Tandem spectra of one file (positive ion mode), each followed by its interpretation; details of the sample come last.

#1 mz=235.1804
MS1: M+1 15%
strong (>30%): 86.0964 [C5H12N+] 235.1805 [precursor]
-> C14H23N2O+; most likely C14H22N2O as [M+H]+. No structure assigned. Estimated probability 0.91. Eluted at 26.9 min. Energy setting: 35.

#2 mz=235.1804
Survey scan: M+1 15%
strong (>30%): 86.0964 [C5H12N+] 235.1805 [precursor]
-> C14H23N2O+; most likely C14H22N2O as [M+H]+. No structure assigned. Estimated probability 0.92. Eluted at 27.0 min. Energy setting: 35.

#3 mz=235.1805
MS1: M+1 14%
strong (>30%): 86.0964 [C5H12N+] 235.1805 [precursor]
-> C14H23N2O+; most likely C14H22N2O as [M+H]+. No structure assigned. Estimated probability 0.92. Eluted at 27.0 min. Energy setting: 35.

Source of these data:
Study organism: Synechocystis sp. PCC 6803
Mass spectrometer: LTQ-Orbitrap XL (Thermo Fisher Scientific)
Sample: strain: PCC 6803; organism: Synechocystis sp. PCC 6803
Study: Synechocystis sp. metabolite analysis
Repository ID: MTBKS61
